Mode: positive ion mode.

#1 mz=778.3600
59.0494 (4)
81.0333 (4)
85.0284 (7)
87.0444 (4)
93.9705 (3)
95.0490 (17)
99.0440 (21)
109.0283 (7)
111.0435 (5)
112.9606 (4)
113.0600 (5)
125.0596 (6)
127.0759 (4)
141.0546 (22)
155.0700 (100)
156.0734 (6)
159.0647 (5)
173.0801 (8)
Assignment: Unknown. Retention 334 s.

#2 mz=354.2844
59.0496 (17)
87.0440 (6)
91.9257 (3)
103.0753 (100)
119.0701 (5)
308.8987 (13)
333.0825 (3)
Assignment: Likely formula C17H36O6 ([M+NH4]+, ion C17H40NO6+). Retention 336 s.
Candidates for C17H36O6 [M+NH4]+, with the chance of each: CCCCOCCOCCOCOCCOCCOCCCC (0.42); other (0.58)
Peak formulas, by exact mass: 119.0701 C5H11O3+; 103.0753 C5H11O2+; 87.0440 C4H7O2+; 59.0496 C3H7O+

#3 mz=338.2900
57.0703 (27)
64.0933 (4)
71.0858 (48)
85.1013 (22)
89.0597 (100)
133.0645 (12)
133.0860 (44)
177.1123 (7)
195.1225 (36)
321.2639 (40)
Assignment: Likely formula C17H36O5 ([M+NH4]+, ion C17H40NO5+). Retention 341 s.
Candidates for C17H36O5 [M+NH4]+, with the chance of each: 2-[2-[2-(2-nonoxyethoxy)ethoxy]ethoxy]ethanol, CCCCCCCCCOCCOCCOCCOCCO (0.29); 2-[2-[2-[2-(7-methyloctoxy)ethoxy]ethoxy]ethoxy]ethanol, CC(C)CCCCCCOCCOCCOCCOCCO (0.18); 2-[2-[2-[2-(6-methyloctoxy)ethoxy]ethoxy]ethoxy]ethanol, CCC(C)CCCCCOCCOCCOCCOCCO (0.09); other (0.44)
Peak formulas, by exact mass: 321.2639 C17H37O5+ loss of NH3; 195.1225 C8H19O5+; 85.1013 C6H13+; 71.0858 C5H11+; 57.0703 C4H9+

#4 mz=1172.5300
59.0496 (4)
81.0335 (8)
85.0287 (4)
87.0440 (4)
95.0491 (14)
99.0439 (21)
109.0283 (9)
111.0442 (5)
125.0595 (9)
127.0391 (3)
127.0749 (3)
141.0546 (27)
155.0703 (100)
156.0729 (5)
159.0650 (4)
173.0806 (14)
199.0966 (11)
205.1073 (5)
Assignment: No annotation. Retention 343 s.

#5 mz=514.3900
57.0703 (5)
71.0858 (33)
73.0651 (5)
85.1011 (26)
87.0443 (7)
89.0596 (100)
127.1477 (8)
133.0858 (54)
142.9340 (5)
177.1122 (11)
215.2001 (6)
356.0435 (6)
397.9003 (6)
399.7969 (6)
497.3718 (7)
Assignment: Likely formula C25H52O9 ([M+NH4]+, ion C25H56NO9+). Class: Organooxygen compounds. Retention 344 s.
Candidates for C25H52O9 [M+NH4]+, with the chance of each: CCCCCCCCCOCCOCCOCCOCCOCCOCCOCCOCCO (0.46); CC(C)CCCCCCOCCOCCOCCOCCOCCOCCOCCOCCO (in silico) (0.03); other (0.51)
Peak formulas, by exact mass: 215.2001 C13H27O2+; 177.1122 C8H17O4+; 133.0858 C6H13O3+; 127.1477 C9H19+; 89.0596 C4H9O2+; 87.0443 C4H7O2+; 85.1011 C6H13+; 73.0651 C4H9O+; 71.0858 C5H11+; 57.0703 C4H9+

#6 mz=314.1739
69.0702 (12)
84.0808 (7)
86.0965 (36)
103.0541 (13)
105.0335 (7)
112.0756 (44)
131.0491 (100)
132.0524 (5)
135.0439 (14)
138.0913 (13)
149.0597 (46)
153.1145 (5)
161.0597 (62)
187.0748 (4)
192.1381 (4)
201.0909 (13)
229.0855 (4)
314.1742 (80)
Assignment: The ion is C19H24NO3+. Retention 344 s.
Peak formulas, by exact mass: 314.1742 precursor; 201.0909 C13H13O2+; 192.1381 C12H18NO+; 187.0748 C12H11O2+; 161.0597 C10H9O2+; 149.0597 C9H9O2+; 138.0913 C8H12NO+; 135.0439 C8H7O2+; 131.0491 C9H7O+; 112.0756 C6H10NO+; 105.0335 C7H5O+; 103.0541 C8H7+; 86.0965 C5H12N+; 84.0808 C5H10N+; 69.0702 C5H9+

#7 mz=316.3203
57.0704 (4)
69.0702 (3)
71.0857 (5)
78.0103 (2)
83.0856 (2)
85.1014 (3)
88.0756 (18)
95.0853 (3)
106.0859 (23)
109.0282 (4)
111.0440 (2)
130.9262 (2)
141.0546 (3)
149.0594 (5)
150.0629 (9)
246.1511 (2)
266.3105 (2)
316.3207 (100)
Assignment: The ion is C19H42NO2+. Retention 346 s.
Peak formulas, by exact mass: 316.3207 precursor; 95.0853 C7H11+; 85.1014 C6H13+; 83.0856 C6H11+; 71.0857 C5H11+; 69.0702 C5H9+; 57.0704 C4H9+

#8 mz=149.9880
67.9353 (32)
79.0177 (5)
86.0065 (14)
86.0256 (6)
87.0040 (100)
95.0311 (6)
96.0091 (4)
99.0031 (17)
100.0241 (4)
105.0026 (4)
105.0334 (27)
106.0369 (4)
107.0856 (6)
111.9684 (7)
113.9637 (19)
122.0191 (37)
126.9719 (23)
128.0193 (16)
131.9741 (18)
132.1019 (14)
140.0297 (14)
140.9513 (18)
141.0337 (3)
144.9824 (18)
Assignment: Unknown. Retention 351 s.

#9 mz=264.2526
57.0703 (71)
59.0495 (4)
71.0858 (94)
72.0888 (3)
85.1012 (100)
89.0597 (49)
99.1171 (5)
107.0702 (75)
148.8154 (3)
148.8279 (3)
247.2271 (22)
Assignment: Likely formula C14H30O3 ([M+NH4]+, ion C14H34NO3+). Retention 356 s.
Candidates for C14H30O3 [M+NH4]+, with the chance of each: 2-(2-decoxyethoxy)ethanol, CCCCCCCCCCOCCOCCO (0.13); 2-[2-(7-methylnonoxy)ethoxy]ethanol, CCC(C)CCCCCCOCCOCCO (0.10); 2-[2-(8-methylnonoxy)ethoxy]ethanol, CC(C)CCCCCCCOCCOCCO (0.05); 2-[2-(3-methylnonoxy)ethoxy]ethanol, CCCCCCC(C)CCOCCOCCO (0.03); CC(C)CCCC(C)CCOCCOCCO (in silico) (0.03); other (0.66)
Peak formulas, by exact mass: 247.2271 C14H31O3+ loss of NH3; 107.0702 C4H11O3+; 99.1171 C7H15+; 85.1012 C6H13+; 71.0858 C5H11+; 57.0703 C4H9+

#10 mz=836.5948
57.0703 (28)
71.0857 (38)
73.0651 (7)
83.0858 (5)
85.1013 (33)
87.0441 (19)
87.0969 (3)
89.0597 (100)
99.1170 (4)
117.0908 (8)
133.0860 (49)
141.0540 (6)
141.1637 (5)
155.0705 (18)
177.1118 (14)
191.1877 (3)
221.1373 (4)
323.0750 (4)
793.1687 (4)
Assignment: Likely formula C40H82O16 ([M+NH4]+, ion C40H86NO16+). Class: Organooxygen compounds. Retention 360 s.
Candidates for C40H82O16 [M+NH4]+, with the chance of each: CCCCCCCCCCOCCOCCOCCOCCOCCOCCOCCOCCOCCOCCOCCOCCOCCOCCOCCO (0.48); other (0.52)
Peak formulas, by exact mass: 177.1118 C8H17O4+; 155.0705 C8H11O3+; 141.1637 C10H21+; 141.0540 C7H9O3+; 133.0860 C6H13O3+; 117.0908 C6H13O2+; 89.0597 C4H9O2+; 87.0441 C4H7O2+; 85.1013 C6H13+; 83.0858 C6H11+; 73.0651 C4H9O+; 71.0857 C5H11+; 57.0703 C4H9+

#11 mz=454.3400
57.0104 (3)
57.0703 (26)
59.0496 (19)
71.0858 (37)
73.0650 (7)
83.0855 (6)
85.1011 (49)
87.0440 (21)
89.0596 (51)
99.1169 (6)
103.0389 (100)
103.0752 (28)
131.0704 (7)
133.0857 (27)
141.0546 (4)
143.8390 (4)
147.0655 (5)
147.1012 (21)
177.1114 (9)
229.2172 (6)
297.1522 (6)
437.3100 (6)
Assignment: Likely formula C22H44O8 ([M+NH4]+, ion C22H48NO8+). Class: Carboxylic acids and derivatives. Retention 361 s.
Candidates for C22H44O8 [M+NH4]+, with the chance of each: CCCCCCCCCCOCCOCCOCCOCCOCCOCC(=O)O (0.24); other (0.76)
Peak formulas, by exact mass: 437.3100 C22H45O8+ loss of NH3; 229.2172 C14H29O2+; 177.1114 C8H17O4+; 147.1012 C7H15O3+; 147.0655 C6H11O4+; 141.0546 C7H9O3+; 133.0857 C6H13O3+; 131.0704 C6H11O3+; 103.0752 C5H11O2+; 103.0389 C4H7O3+; 99.1169 C7H15+; 89.0596 C4H9O2+; 87.0440 C4H7O2+; 85.1011 C6H13+; 83.0855 C6H11+; 73.0650 C4H9O+; 71.0858 C5H11+; 59.0496 C3H7O+; 57.0703 C4H9+

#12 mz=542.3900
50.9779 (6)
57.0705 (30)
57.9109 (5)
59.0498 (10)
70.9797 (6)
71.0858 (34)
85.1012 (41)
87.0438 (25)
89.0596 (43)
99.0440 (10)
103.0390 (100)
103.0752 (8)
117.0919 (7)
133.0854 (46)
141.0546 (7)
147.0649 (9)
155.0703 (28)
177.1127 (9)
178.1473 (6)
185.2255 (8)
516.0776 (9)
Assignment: Likely formula C26H52O10 ([M+NH4]+, ion C26H56NO10+). Retention 361 s.
Candidates for C26H52O10 [M+NH4]+, with the chance of each: CCCCCCCCCCOCCOCCOCCOCCOCCOCCOCCOCC(=O)O (0.50); CCCCCCOCCOCCOCCOCCOCCOCCOCCOCC(=O)OC(C)(C)C (0.18); other (0.32)
Peak formulas, by exact mass: 185.2255 C13H29+; 177.1127 C8H17O4+; 155.0703 C8H11O3+; 147.0649 C6H11O4+; 141.0546 C7H9O3+; 133.0854 C6H13O3+; 117.0919 C6H13O2+; 103.0752 C5H11O2+; 103.0390 C4H7O3+; 99.0440 C5H7O2+; 89.0596 C4H9O2+; 87.0438 C4H7O2+; 85.1012 C6H13+; 71.0858 C5H11+; 59.0498 C3H7O+; 57.0705 C4H9+

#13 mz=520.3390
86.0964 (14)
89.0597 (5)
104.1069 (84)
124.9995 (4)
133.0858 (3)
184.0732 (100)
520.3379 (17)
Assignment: LPC 18:2, C26H50NO7P, [M+H]+; lysophosphatidylcholine by its class-specific fragments. Retention 364 s.
Peak formulas, by exact mass: 520.3379 precursor; 184.0732 C5H15NO4P+; 124.9995 C2H6O4P+; 104.1069 C5H14NO+; 86.0964 C5H12N+

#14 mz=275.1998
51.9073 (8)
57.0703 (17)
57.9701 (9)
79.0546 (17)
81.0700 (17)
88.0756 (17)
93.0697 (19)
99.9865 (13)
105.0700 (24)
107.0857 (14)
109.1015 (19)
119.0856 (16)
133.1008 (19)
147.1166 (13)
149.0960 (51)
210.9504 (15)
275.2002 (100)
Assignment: The ion is C18H27O2+. Retention 368 s.
Peak formulas, by exact mass: 275.2002 precursor; 149.0960 C10H13O+; 147.1166 C11H15+; 133.1008 C10H13+; 119.0856 C9H11+; 109.1015 C8H13+; 107.0857 C8H11+; 105.0700 C8H9+; 93.0697 C7H9+; 81.0700 C6H9+; 79.0546 C6H7+; 57.0703 C4H9+

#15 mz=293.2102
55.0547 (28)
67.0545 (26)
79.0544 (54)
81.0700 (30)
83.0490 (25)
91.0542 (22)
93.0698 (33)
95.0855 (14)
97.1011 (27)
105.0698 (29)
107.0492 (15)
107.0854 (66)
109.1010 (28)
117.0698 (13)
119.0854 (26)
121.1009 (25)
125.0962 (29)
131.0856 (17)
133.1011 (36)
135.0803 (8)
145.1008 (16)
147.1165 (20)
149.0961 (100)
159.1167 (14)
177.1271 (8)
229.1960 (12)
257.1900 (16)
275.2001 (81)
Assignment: The ion is C18H29O3+. Retention 369 s.
Peak formulas, by exact mass: 275.2001 C18H27O2+ loss of H2O; 257.1900 C18H25O+ loss of 2 H2O; 229.1960 C17H25+ loss of CH2O2 + H2O; 177.1271 C12H17O+; 159.1167 C12H15+; 149.0961 C10H13O+; 147.1165 C11H15+; 145.1008 C11H13+; 135.0803 C9H11O+; 133.1011 C10H13+; 131.0856 C10H11+; 125.0962 C8H13O+; 121.1009 C9H13+; 119.0854 C9H11+; 117.0698 C9H9+; 109.1010 C8H13+; 107.0854 C8H11+; 107.0492 C7H7O+; 105.0698 C8H9+; 97.1011 C7H13+; 95.0855 C7H11+; 93.0698 C7H9+; 91.0542 C7H7+; 83.0490 C5H7O+; 81.0700 C6H9+; 79.0544 C6H7+; 67.0545 C5H7+; 55.0547 C4H7+

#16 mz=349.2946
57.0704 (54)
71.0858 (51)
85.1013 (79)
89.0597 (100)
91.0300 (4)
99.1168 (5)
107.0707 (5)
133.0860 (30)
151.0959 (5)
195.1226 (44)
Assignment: The ion is C19H41O5+. Class: Organooxygen compounds. Retention 372 s.
Peak formulas, by exact mass: 195.1226 C8H19O5+; 151.0959 C6H15O4+; 107.0707 C4H11O3+; 99.1168 C7H15+; 85.1013 C6H13+; 71.0858 C5H11+; 57.0704 C4H9+

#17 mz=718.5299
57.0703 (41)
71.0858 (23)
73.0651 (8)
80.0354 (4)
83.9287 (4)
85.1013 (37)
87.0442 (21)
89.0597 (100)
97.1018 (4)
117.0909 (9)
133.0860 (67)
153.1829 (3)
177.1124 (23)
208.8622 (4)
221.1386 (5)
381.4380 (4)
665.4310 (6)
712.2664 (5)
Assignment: Likely formula C35H72O13 ([M+NH4]+, ion C35H76NO13+). Retention 373 s.
Candidates for C35H72O13 [M+NH4]+, with the chance of each: CCCCCCCCCCCOCCOCCOCCOCCOCCOCCOCCOCCOCCOCCOCCOCCO (0.48); other (0.52)
Peak formulas, by exact mass: 221.1386 C10H21O5+; 177.1124 C8H17O4+; 133.0860 C6H13O3+; 117.0909 C6H13O2+; 97.1018 C7H13+; 89.0597 C4H9O2+; 87.0442 C4H7O2+; 85.1013 C6H13+; 73.0651 C4H9O+; 71.0858 C5H11+; 57.0703 C4H9+

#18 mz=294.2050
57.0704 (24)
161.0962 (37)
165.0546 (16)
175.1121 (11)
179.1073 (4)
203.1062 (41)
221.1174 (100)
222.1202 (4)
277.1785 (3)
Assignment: The ion is C17H28NO3+. Retention 376 s.
Peak formulas, by exact mass: 221.1174 C13H17O3+ loss of C4H11N; 175.1121 C12H15O+; 165.0546 C9H9O3+; 161.0962 C11H13O+; 57.0704 C4H9+

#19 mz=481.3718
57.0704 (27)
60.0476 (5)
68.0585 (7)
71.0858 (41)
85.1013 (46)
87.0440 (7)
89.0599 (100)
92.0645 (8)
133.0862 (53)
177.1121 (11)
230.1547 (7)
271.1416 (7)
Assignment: Likely formula C25H52O8 ([M+H]+, ion C25H53O8+). Retention 376 s.
Candidates for C25H52O8 [M+H]+, with the chance of each: CCCCCCCCCCCOCCOCCOCCOCCOCCOCCOCCO (0.30); other (0.70)
Peak formulas, by exact mass: 177.1121 C8H17O4+; 133.0862 C6H13O3+; 89.0599 C4H9O2+; 87.0440 C4H7O2+; 85.1013 C6H13+; 71.0858 C5H11+; 57.0704 C4H9+

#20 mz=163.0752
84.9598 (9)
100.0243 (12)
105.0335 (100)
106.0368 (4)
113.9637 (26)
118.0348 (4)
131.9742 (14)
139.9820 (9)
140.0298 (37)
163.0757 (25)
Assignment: The ion is C10H11O2+. Retention 384 s.
Candidates, with the chance of each: 3-hydroxypropyl benzoate, O=C(OCCCO)c1ccccc1 as [M+H-H2O]+ (0.04); Benzoylacetone, CC(=O)CC(=O)c1ccccc1 as [M+H]+ (0.04); Allyl benzoate, C=CCOC(=O)c1ccccc1 as [M+H]+ (0.04); other (0.88)
Peak formulas, by exact mass: 163.0757 precursor; 105.0335 C7H5O+ loss of C3H6O

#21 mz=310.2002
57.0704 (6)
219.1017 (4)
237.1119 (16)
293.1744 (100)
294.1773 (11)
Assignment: Likely formula C17H24O4 ([M+NH4]+, ion C17H28NO4+). Retention 384 s.
Peak formulas, by exact mass: 293.1744 C17H25O4+ loss of NH3; 237.1119 C13H17O4+ loss of C4H11N; 57.0704 C4H9+

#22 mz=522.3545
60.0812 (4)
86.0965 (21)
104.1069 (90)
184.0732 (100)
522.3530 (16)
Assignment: lysophosphatidylcholine; LPC 18:1; C26H52NO7P; [M+H]+. Double-bond position and branching are not determined. Retention 387 s.
Peak formulas, by exact mass: 522.3530 precursor; 184.0732 C5H15NO4P+; 104.1069 C5H14NO+; 86.0965 C5H12N+; 60.0812 C3H10N+

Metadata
Species: Homo sapiens
Acquired on: Q Exactive
Preparation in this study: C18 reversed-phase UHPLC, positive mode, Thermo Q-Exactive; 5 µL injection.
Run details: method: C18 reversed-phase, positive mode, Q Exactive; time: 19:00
Dataset: SEED - - part 1 Jan 2018
